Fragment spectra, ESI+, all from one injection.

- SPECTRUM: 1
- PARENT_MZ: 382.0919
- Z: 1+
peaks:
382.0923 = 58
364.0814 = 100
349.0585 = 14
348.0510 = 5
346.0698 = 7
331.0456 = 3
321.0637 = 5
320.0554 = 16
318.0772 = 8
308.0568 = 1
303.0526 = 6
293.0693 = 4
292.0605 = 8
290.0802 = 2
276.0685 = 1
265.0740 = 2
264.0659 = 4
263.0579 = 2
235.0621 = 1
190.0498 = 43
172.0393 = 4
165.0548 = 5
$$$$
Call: C20H16NO7+; most likely C20H15NO7 as [M+H]+. No structure assigned. Collision energy 27.5.
Annotated peaks: 165.0548 C9H9O3+; 190.0498 C10H8NO3+ (loss of C10H8O4); 292.0605 C17H10NO4+ (loss of C3H6O3); 318.0772 C19H12NO4+ (loss of CH2O2 + H2O); 320.0554 C18H10NO5+ (loss of C2H6O2); 348.0510 C19H10NO6+ (loss of CH6O); 349.0585 C19H11NO6+•; 364.0814 C20H14NO6+ (loss of H2O); 382.0923 C20H16NO7+ (precursor)
Ranked candidates for C20H15NO7 [M+H]+: 10% COc1ccc(C(=O)c2nccc3cc4c(cc23)OCO4)c(C(=O)O)c1OC (in silico); 90% something else

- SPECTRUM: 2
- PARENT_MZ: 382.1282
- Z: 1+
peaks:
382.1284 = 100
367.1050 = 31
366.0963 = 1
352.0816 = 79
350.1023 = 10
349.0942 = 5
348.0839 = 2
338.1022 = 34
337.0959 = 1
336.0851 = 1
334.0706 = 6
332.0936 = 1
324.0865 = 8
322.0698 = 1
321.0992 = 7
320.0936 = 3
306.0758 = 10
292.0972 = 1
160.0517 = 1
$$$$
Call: Level 3: related to the [M+H]+ ion of Oxypalmatine, COc1cc2c(cc1OC)-c1cc3ccc(OC)c(OC)c3c(=O)n1CC2, with +O -H2 (+13.9793 Da). That gives C21H19NO6 ([M+H]+). Probably CH2 oxidized to a carbonyl; the site is not known. Treat the relationship as a lead only. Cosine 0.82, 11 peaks. Collision energy 27.5.
Annotated peaks: 292.0972 C18H14NO3+ (loss of C3H6O3); 306.0758 C18H12NO4+ (loss of C3H8O2); 324.0865 C18H14NO5+ (loss of C3H6O); 334.0706 C19H12NO5+ (loss of C2H8O); 338.1022 C19H16NO5+ (loss of C2H4O); 350.1023 C20H16NO5+ (loss of CH4O); 352.0816 C19H14NO6+ (loss of C2H6); 367.1050 C20H17NO6+•; 382.1284 C21H20NO6+ (precursor)

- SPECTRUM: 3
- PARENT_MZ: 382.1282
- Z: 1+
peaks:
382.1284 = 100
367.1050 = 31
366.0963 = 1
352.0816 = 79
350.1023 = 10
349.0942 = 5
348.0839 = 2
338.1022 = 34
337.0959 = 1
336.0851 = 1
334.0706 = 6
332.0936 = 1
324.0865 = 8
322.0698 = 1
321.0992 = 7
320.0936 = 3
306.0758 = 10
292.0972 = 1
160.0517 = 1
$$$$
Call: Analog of Oxypalmatine (COc1cc2c(cc1OC)-c1cc3ccc(OC)c(OC)c3c(=O)n1CC2); mass difference +13.9793, +O -H2. Ion C21H20NO6+, neutral C21H19NO6. Most simply CH2 oxidized to a carbonyl, position undetermined. The formula is firmer than the structure. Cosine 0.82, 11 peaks. Collision energy 27.5.
Annotated peaks: 292.0972 C18H14NO3+ (loss of C3H6O3); 306.0758 C18H12NO4+ (loss of C3H8O2); 324.0865 C18H14NO5+ (loss of C3H6O); 334.0706 C19H12NO5+ (loss of C2H8O); 338.1022 C19H16NO5+ (loss of C2H4O); 350.1023 C20H16NO5+ (loss of CH4O); 352.0816 C19H14NO6+ (loss of C2H6); 367.1050 C20H17NO6+•; 382.1284 C21H20NO6+ (precursor)

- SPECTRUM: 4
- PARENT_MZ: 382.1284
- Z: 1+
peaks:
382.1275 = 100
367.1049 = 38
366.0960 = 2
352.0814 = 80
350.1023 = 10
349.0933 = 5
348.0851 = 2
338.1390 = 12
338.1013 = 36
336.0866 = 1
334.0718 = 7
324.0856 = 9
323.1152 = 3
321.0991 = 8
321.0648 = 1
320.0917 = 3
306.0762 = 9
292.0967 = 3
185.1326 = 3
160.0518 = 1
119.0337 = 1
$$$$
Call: Ion formula C21H20NO6+; adduct and structure open. Collision energy 27.5.
Annotated peaks: 306.0762 C18H12NO4+ (loss of C3H8O2); 321.0991 C19H15NO4+•; 334.0718 C19H12NO5+ (loss of C2H8O); 338.1390 C20H20NO4+ (loss of CO2); 350.1023 C20H16NO5+ (loss of CH4O); 352.0814 C19H14NO6+ (loss of C2H6); 367.1049 C20H17NO6+•; 382.1275 C21H20NO6+ (precursor)

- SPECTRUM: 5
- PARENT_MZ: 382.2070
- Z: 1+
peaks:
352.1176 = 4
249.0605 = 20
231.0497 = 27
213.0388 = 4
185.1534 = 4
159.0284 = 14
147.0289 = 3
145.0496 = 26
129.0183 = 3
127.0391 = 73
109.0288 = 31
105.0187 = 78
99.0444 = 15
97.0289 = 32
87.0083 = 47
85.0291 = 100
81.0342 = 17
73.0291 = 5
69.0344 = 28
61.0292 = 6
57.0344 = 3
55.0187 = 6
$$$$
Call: C16H32NO9+; most likely C16H28O9 as [M+NH4]+. No structure assigned. Likely class: Fatty Acyls. Collision energy 27.5.
Annotated peaks: 55.0187 C3H3O+; 61.0292 C2H5O2+; 69.0344 C4H5O+; 73.0291 C3H5O2+; 81.0342 C5H5O+; 85.0291 C4H5O2+; 87.0083 C3H3O3+; 97.0289 C5H5O2+; 99.0444 C5H7O2+; 105.0187 C3H5O4+; 109.0288 C6H5O2+; 127.0391 C6H7O3+; 145.0496 C6H9O4+; 159.0284 C6H7O5+

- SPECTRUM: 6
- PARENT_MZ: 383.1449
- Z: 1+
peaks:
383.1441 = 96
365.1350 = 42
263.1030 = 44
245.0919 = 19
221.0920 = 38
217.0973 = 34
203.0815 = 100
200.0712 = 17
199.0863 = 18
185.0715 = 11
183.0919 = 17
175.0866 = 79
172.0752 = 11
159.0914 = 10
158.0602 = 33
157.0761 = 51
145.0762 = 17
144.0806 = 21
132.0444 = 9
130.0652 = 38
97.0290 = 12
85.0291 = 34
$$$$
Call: C17H23N2O8+; most likely C17H22N2O8 as [M+H]+. No structure assigned. Collision energy 27.5.
Annotated peaks: 85.0291 C4H5O2+; 97.0290 C5H5O2+; 130.0652 C9H8N+; 132.0444 C8H6NO+; 144.0806 C10H10N+; 145.0762 C9H9N2+; 157.0761 C10H9N2+; 158.0602 C10H8NO+; 159.0914 C10H11N2+; 172.0752 C11H10NO+; 175.0866 C10H11N2O+; 183.0919 C12H11N2+; 185.0715 C11H9N2O+ (loss of C6H14O7); 199.0863 C12H11N2O+ (loss of C5H12O7); 200.0712 C12H10NO2+ (loss of C5H13NO6); 203.0815 C11H11N2O2+ (loss of C6H12O6); 217.0973 C12H13N2O2+ (loss of C5H10O6); 221.0920 C11H13N2O3+ (loss of C6H10O5); 245.0919 C13H13N2O3+ (loss of C4H10O5); 263.1030 C13H15N2O4+ (loss of C4H8O4); 365.1350 C17H21N2O7+ (loss of H2O); 383.1441 C17H23N2O8+ (precursor)

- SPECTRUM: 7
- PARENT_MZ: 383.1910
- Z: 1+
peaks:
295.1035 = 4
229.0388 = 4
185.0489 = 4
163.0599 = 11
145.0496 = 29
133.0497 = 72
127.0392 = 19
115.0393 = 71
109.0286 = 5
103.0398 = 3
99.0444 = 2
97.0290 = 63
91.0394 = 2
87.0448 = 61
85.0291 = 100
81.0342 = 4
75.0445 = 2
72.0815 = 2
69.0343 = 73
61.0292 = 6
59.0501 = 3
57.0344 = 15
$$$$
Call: C16H31O10+; most likely C16H30O10 as [M+H]+. No structure assigned. Collision energy 27.5.
Annotated peaks: 57.0344 C3H5O+; 61.0292 C2H5O2+; 69.0343 C4H5O+; 81.0342 C5H5O+; 85.0291 C4H5O2+; 87.0448 C4H7O2+; 97.0290 C5H5O2+; 109.0286 C6H5O2+; 115.0393 C5H7O3+; 127.0392 C6H7O3+; 133.0497 C5H9O4+; 145.0496 C6H9O4+; 163.0599 C6H11O5+

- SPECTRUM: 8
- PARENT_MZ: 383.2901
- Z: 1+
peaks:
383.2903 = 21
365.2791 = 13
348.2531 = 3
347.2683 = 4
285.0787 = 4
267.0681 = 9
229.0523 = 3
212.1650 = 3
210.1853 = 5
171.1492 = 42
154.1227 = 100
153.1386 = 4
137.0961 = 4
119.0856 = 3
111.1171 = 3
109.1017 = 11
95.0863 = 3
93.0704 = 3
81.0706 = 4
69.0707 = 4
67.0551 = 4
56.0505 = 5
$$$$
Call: C21H39N2O4+; most likely C21H38N2O4 as [M+H]+. No structure assigned. Collision energy 27.5.
Annotated peaks: 56.0505 C3H6N+; 67.0551 C5H7+; 81.0706 C6H9+; 109.1017 C8H13+; 137.0961 C9H13O+; 153.1386 C9H17N2+; 154.1227 C9H16NO+; 171.1492 C9H19N2O+; 210.1853 C13H24NO+ (loss of C8H15NO3); 383.2903 C21H39N2O4+ (precursor)

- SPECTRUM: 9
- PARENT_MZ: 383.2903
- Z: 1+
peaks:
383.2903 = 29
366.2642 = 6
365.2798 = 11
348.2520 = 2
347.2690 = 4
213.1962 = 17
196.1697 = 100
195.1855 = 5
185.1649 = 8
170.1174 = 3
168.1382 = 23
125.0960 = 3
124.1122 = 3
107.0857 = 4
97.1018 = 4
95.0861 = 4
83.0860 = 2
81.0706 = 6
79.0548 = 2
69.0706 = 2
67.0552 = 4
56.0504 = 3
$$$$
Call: C21H39N2O4+; most likely C21H38N2O4 as [M+H]+. No structure assigned. Collision energy 27.5.
Annotated peaks: 81.0706 C6H9+; 97.1018 C7H13+; 168.1382 C10H18NO+; 185.1649 C10H21N2O+ (loss of C11H18O3); 195.1855 C12H23N2+ (loss of C9H16O4); 196.1697 C12H22NO+ (loss of C9H17NO3); 213.1962 C12H25N2O+ (loss of C9H14O3); 347.2690 C21H35N2O2+ (loss of 2 H2O); 365.2798 C21H37N2O3+ (loss of H2O); 366.2642 C21H36NO4+ (loss of NH3); 383.2903 C21H39N2O4+ (precursor)

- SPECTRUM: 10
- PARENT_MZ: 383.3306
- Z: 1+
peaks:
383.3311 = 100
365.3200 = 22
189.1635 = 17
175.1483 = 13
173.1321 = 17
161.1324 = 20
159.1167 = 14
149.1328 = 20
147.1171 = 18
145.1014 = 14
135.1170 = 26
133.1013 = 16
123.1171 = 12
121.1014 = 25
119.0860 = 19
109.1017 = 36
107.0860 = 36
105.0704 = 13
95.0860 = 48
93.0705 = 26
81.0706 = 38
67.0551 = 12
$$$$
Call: Neutral formula C27H44O2 ([M+H-H2O]+); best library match 24-oxocholesterol (LMST01010133), SMILES C(=O)(CCC(C)C1CCC2C3CC=C4CC(O)CCC4(C)C3CCC12C)C(C)C. Collision energy 27.5.
Annotated peaks: 67.0551 C5H7+; 81.0706 C6H9+; 93.0705 C7H9+; 95.0860 C7H11+; 105.0704 C8H9+; 107.0860 C8H11+; 109.1017 C8H13+; 119.0860 C9H11+; 121.1014 C9H13+; 123.1171 C9H15+; 133.1013 C10H13+; 135.1170 C10H15+; 145.1014 C11H13+; 147.1171 C11H15+; 149.1328 C11H17+; 159.1167 C12H15+; 161.1324 C12H17+; 173.1321 C13H17+; 175.1483 C13H19+; 189.1635 C14H21+ (loss of C13H22O); 365.3200 C27H41+ (loss of H2O); 383.3311 C27H43O+ (precursor)

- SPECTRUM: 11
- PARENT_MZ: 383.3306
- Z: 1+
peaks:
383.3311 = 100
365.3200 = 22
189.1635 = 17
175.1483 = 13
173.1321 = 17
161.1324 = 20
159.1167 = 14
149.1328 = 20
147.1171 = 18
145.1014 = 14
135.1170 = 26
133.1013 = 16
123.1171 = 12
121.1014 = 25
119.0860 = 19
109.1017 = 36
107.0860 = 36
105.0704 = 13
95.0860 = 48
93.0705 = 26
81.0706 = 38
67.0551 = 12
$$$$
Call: 24-oxocholesterol (LMST01010133), C27H44O2, [M+H-H2O]+, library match (level 2). SMILES C(CC(=O)C(C)C)C(C)C1CCC2C3CC=C4CC(O)CCC4(C)C3CCC12C. Collision energy 27.5.
Annotated peaks: 67.0551 C5H7+; 81.0706 C6H9+; 93.0705 C7H9+; 95.0860 C7H11+; 105.0704 C8H9+; 107.0860 C8H11+; 109.1017 C8H13+; 119.0860 C9H11+; 121.1014 C9H13+; 123.1171 C9H15+; 133.1013 C10H13+; 135.1170 C10H15+; 145.1014 C11H13+; 147.1171 C11H15+; 149.1328 C11H17+; 159.1167 C12H15+; 161.1324 C12H17+; 173.1321 C13H17+; 175.1483 C13H19+; 189.1635 C14H21+ (loss of C13H22O); 365.3200 C27H41+ (loss of H2O); 383.3311 C27H43O+ (precursor)

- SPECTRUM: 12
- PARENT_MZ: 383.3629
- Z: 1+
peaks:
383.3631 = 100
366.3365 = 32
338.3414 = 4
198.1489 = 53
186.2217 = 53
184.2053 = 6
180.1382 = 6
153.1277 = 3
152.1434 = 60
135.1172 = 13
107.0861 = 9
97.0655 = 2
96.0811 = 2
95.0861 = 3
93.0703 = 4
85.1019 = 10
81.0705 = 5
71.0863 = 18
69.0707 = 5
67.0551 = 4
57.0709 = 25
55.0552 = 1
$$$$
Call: C23H47N2O2+; most likely C23H46N2O2 as [M+H]+. No structure assigned. Likely class: Fatty Acyls. Collision energy 27.5.
Annotated peaks: 57.0709 C4H9+; 67.0551 C5H7+; 69.0707 C5H9+; 71.0863 C5H11+; 81.0705 C6H9+; 85.1019 C6H13+; 93.0703 C7H9+; 95.0861 C7H11+; 107.0861 C8H11+; 135.1172 C10H15+; 152.1434 C10H18N+; 153.1277 C10H17O+; 180.1382 C11H18NO+; 184.2053 C12H26N+ (loss of C11H21NO2); 186.2217 C12H28N+ (loss of C11H19NO2); 198.1489 C11H20NO2+ (loss of C12H27N); 338.3414 C22H44NO+ (loss of CH3NO); 366.3365 C23H44NO2+ (loss of NH3); 383.3631 C23H47N2O2+ (precursor)
Ranked candidates for C23H46N2O2 [M+H]+: 10% CCCCCCCCCCCCNC(=O)CCCCCCCCCC(N)=O (in silico); 90% something else

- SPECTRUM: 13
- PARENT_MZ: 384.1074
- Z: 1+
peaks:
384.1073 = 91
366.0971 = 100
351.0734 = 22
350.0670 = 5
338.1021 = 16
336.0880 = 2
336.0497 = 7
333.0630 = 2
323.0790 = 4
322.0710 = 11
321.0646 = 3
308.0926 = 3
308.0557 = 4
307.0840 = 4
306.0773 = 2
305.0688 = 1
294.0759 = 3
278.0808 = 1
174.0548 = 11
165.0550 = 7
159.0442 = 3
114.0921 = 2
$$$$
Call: C20H18NO7+; most likely C20H17NO7 as [M+H]+. No structure assigned. Collision energy 27.5.
Annotated peaks: 165.0550 C9H9O3+; 174.0548 C10H8NO2+; 308.0557 C17H10NO5+ (loss of C3H8O2); 322.0710 C18H12NO5+ (loss of C2H6O2); 336.0497 C18H10NO6+ (loss of C2H8O); 338.1021 C19H16NO5+ (loss of CH2O2); 350.0670 C19H12NO6+ (loss of CH6O); 351.0734 C19H13NO6+•; 366.0971 C20H16NO6+ (loss of H2O); 384.1073 C20H18NO7+ (precursor)
Ranked candidates for C20H17NO7 [M+H]+: 22% COc1ccc2c(c1OC)C(=O)N1CCc3cc4c(cc3C1(O)C2=O)OCO4; 7% chilenine, COc1ccc2c(c1OC)C(=O)N1CCc3cc4c(cc3C(=O)C21O)OCO4; 7% COc1ccc2c(c1OC)C(=O)OC2(O)C1=NCCc2cc3c(cc21)OCO3; 64% something else

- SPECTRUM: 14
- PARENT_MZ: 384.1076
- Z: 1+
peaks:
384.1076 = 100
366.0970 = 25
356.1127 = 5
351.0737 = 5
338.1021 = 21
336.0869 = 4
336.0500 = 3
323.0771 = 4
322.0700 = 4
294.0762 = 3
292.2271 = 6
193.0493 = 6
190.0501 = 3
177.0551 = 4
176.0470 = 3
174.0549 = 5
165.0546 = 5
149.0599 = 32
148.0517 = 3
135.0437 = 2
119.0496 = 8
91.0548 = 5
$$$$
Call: C20H18NO7+; most likely C20H17NO7 as [M+H]+. No structure assigned. Likely class: Benzazepines. Collision energy 27.5.
Annotated peaks: 91.0548 C7H7+; 119.0496 C8H7O+; 135.0437 C8H7O2+; 149.0599 C9H9O2+; 165.0546 C9H9O3+; 174.0549 C10H8NO2+; 177.0551 C10H9O3+; 190.0501 C10H8NO3+ (loss of C10H10O4); 193.0493 C10H9O4+ (loss of C10H9NO3); 294.0762 C17H12NO4+ (loss of C3H6O3); 336.0500 C18H10NO6+ (loss of C2H8O); 336.0869 C19H14NO5+ (loss of CH4O2); 338.1021 C19H16NO5+ (loss of CH2O2); 351.0737 C19H13NO6+•; 356.1127 C19H18NO6+ (loss of CO); 366.0970 C20H16NO6+ (loss of H2O); 384.1076 C20H18NO7+ (precursor)

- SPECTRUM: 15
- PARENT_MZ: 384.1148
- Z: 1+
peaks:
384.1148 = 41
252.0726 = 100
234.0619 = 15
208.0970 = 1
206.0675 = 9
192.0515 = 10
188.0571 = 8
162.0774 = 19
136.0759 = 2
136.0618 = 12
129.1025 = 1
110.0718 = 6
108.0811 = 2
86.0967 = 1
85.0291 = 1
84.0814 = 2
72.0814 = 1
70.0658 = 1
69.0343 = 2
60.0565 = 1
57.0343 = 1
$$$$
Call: [M+H]+ of S-N6-succinyladenosine (C14H17N5O8); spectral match. O=C(O)CC(Nc1ncnc2c1ncn2C1OC(CO)C(O)C1O)C(=O)O. Class: Purine nucleosides. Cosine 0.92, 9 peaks. Collision energy 27.5.
Annotated peaks: 57.0343 C3H5O+; 69.0343 C4H5O+; 85.0291 C4H5O2+; 136.0618 C5H6N5+ protonated adenine; 162.0774 C7H8N5+; 188.0571 C8H6N5O+ (loss of C6H12O7); 206.0675 C8H8N5O2+ (loss of C6H10O6); 252.0726 C9H10N5O4+ (*n1cnc2c(NC(CC(=O)O)C(=O)O)ncnc21); 384.1148 C14H18N5O8+ (precursor)

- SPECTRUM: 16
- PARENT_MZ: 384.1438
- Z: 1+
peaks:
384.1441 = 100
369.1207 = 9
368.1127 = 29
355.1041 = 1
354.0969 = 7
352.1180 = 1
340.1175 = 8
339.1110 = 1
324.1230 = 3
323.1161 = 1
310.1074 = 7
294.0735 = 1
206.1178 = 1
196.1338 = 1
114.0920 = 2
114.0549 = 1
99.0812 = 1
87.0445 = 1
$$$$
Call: Ion formula C21H22NO6+; adduct and structure open. Collision energy 27.5.
Annotated peaks: 114.0920 C6H12NO+; 206.1178 C12H16NO2+ (loss of C9H6O4); 310.1074 C18H16NO4+ (loss of C3H6O2); 324.1230 C19H18NO4+ (loss of C2H4O2); 340.1175 C19H18NO5+ (loss of C2H4O); 354.0969 C19H16NO6+ (loss of C2H6); 368.1127 C20H18NO6+ (loss of CH4); 369.1207 C20H19NO6+•; 384.1441 C21H22NO6+ (precursor)

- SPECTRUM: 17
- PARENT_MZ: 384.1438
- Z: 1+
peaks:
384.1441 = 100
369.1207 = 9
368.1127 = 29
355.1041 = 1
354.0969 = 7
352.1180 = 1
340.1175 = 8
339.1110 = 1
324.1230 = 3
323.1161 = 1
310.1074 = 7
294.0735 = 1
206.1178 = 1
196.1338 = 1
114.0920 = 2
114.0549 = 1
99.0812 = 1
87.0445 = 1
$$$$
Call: Ion formula C21H22NO6+; adduct and structure open. Collision energy 27.5.
Annotated peaks: 114.0920 C6H12NO+; 206.1178 C12H16NO2+ (loss of C9H6O4); 310.1074 C18H16NO4+ (loss of C3H6O2); 324.1230 C19H18NO4+ (loss of C2H4O2); 340.1175 C19H18NO5+ (loss of C2H4O); 354.0969 C19H16NO6+ (loss of C2H6); 368.1127 C20H18NO6+ (loss of CH4); 369.1207 C20H19NO6+•; 384.1441 C21H22NO6+ (precursor)

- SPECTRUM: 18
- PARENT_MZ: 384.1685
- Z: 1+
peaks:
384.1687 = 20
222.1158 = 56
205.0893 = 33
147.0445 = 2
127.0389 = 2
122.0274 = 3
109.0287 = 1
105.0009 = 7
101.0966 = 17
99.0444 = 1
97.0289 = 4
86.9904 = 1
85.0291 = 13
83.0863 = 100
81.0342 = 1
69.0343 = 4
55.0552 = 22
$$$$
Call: C15H30NO8S+; most likely C15H29NO8S as [M+H]+. No structure assigned. Collision energy 27.5.
Annotated peaks: 55.0552 C4H7+; 83.0863 C6H11+; 85.0291 C4H5O2+; 97.0289 C5H5O2+; 101.0966 C6H13O+; 105.0009 C3H5O2S+; 205.0893 C9H17O3S+ (loss of C6H13NO5); 222.1158 C9H20NO3S+ (loss of C6H10O5); 384.1687 C15H30NO8S+ (precursor)
Ranked candidates for C15H29NO8S [M+H]+: 18% NC(CSCCCCCCOC1OC(CO)C(O)C(O)C1O)C(=O)O (in silico); 82% something else

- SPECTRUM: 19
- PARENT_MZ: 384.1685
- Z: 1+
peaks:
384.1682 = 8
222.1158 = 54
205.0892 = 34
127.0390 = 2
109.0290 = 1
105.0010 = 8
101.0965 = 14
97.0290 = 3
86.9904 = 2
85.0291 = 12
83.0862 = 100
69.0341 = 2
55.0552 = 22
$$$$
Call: C15H30NO8S+; most likely C15H29NO8S as [M+H]+. No structure assigned. Collision energy 27.5.
Annotated peaks: 55.0552 C4H7+; 83.0862 C6H11+; 85.0291 C4H5O2+; 101.0965 C6H13O+; 105.0010 C3H5O2S+; 205.0892 C9H17O3S+ (loss of C6H13NO5); 222.1158 C9H20NO3S+ (loss of C6H10O5); 384.1682 C15H30NO8S+ (precursor)
Ranked candidates for C15H29NO8S [M+H]+: 18% NC(CSCCCCCCOC1OC(CO)C(O)C(O)C1O)C(=O)O (in silico); 82% something else

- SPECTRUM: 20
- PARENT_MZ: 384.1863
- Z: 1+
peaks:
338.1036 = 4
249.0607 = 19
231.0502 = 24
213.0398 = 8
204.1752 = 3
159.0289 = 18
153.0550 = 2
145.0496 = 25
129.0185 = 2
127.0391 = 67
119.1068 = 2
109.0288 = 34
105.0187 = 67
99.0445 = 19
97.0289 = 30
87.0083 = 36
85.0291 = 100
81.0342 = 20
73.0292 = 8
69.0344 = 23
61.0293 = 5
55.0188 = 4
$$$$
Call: C15H30NO10+; most likely C15H26O10 as [M+NH4]+. No structure assigned. Likely class: Organooxygen compounds. Collision energy 27.5.
Annotated peaks: 55.0188 C3H3O+; 61.0293 C2H5O2+; 69.0344 C4H5O+; 73.0292 C3H5O2+; 81.0342 C5H5O+; 85.0291 C4H5O2+; 87.0083 C3H3O3+; 97.0289 C5H5O2+; 99.0445 C5H7O2+; 105.0187 C3H5O4+; 109.0288 C6H5O2+; 127.0391 C6H7O3+; 145.0496 C6H9O4+; 159.0289 C6H7O5+
Ranked candidates for C15H26O10 [M+NH4]+: 19% CCCCOCCOC1OC(COC(=O)CC(=O)O)C(O)C(O)C1O (in silico); 81% something else

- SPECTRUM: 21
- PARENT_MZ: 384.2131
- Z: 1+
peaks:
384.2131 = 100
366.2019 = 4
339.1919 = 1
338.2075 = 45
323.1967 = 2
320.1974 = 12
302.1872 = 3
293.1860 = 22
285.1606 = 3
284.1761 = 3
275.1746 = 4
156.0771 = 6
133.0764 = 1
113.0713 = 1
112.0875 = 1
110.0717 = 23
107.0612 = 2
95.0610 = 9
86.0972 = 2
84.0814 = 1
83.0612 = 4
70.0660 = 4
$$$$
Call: C18H30N3O6+; most likely C18H29N3O6 as [M+H]+. No structure assigned. Likely class: Carboxylic acids and derivatives. Collision energy 27.5.
Annotated peaks: 70.0660 C4H8N+; 83.0612 C4H7N2+; 86.0972 C5H12N+; 95.0610 C5H7N2+; 107.0612 C6H7N2+; 110.0717 C5H8N3+; 156.0771 C6H10N3O2+; 284.1761 C17H22N3O+ (loss of CH8O5); 285.1606 C17H21N2O2+ (loss of CH9NO4); 293.1860 C16H25N2O3+ (loss of C2H5NO3); 302.1872 C17H24N3O2+ (loss of CH6O4); 320.1974 C17H26N3O3+ (loss of CH2O2 + H2O); 323.1967 C17H27N2O4+ (loss of CH3NO2); 338.2075 C17H28N3O4+ (loss of CH2O2); 366.2019 C18H28N3O5+ (loss of H2O); 384.2131 C18H30N3O6+ (precursor)

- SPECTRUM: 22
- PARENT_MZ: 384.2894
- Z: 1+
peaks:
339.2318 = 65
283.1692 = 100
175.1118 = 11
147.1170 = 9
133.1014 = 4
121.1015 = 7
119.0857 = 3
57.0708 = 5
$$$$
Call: Ion formula C25H38NO2+; adduct and structure open. Likely class: Benzene and substituted derivatives. Collision energy 27.5.
Annotated peaks: 57.0708 C4H9+; 121.1015 C9H13+; 133.1014 C10H13+; 147.1170 C11H15+; 175.1118 C12H15O+; 283.1692 C19H23O2+ (loss of C6H15N); 339.2318 C23H31O2+ (loss of C2H7N)

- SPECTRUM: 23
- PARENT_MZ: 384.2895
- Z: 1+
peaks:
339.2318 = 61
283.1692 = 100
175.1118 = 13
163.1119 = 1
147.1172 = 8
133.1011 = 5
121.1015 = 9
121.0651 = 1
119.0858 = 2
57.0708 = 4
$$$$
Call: Ion formula C25H38NO2+; adduct and structure open. Likely class: Benzene and substituted derivatives. Collision energy 27.5.
Annotated peaks: 57.0708 C4H9+; 121.1015 C9H13+; 133.1011 C10H13+; 147.1172 C11H15+; 175.1118 C12H15O+; 283.1692 C19H23O2+ (loss of C6H15N); 339.2318 C23H31O2+ (loss of C2H7N)

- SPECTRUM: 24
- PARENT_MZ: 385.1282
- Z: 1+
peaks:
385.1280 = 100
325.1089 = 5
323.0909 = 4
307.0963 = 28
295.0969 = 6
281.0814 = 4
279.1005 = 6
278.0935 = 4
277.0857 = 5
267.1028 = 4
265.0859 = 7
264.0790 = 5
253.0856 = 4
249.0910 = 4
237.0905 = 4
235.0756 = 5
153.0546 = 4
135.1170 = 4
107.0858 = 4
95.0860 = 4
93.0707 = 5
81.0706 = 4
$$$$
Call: Ion formula C21H21O7+; adduct and structure open. Collision energy 27.5.
Annotated peaks: 81.0706 C6H9+; 93.0707 C7H9+; 95.0860 C7H11+; 107.0858 C8H11+; 135.1170 C10H15+; 153.0546 C8H9O3+; 235.0756 C16H11O2+ (loss of C5H10O5); 237.0905 C16H13O2+ (loss of C5H8O5); 249.0910 C17H13O2+ (loss of C4H8O5); 253.0856 C16H13O3+ (loss of C5H8O4); 264.0790 C17H12O3+•; 265.0859 C17H13O3+ (loss of C4H8O4); 267.1028 C17H15O3+ (loss of C4H6O4); 277.0857 C18H13O3+ (loss of C3H8O4); 278.0935 C18H14O3+•; 281.0814 C17H13O4+ (loss of C4H8O3); 295.0969 C18H15O4+ (loss of C3H6O3); 307.0963 C19H15O4+ (loss of C2H6O3); 323.0909 C19H15O5+ (loss of C2H6O2); 385.1280 C21H21O7+ (precursor)

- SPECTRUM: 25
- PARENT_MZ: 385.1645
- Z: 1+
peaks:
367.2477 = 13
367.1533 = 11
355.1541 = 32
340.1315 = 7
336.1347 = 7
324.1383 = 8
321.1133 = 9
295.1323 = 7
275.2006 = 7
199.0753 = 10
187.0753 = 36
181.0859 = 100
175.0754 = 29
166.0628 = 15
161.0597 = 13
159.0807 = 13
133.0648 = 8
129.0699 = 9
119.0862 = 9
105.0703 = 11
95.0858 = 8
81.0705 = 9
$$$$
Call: Ion formula C22H25O6+; adduct and structure open. Collision energy 27.5.
Annotated peaks: 81.0705 C6H9+; 95.0858 C7H11+; 105.0703 C8H9+; 119.0862 C9H11+; 129.0699 C10H9+; 133.0648 C9H9O+; 159.0807 C11H11O+; 161.0597 C10H9O2+; 166.0628 C9H10O3+•; 175.0754 C11H11O2+; 181.0859 C10H13O3+; 187.0753 C12H11O2+ (loss of C10H14O4); 199.0753 C13H11O2+ (loss of C9H14O4); 295.1323 C19H19O3+ (loss of C3H6O3); 321.1133 C20H17O4+ (loss of C2H8O2); 355.1541 C21H23O5+ (loss of CH2O)

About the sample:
Organism listed for the study: Astragalus membranaceus
Instrument: Q Exactive
Title: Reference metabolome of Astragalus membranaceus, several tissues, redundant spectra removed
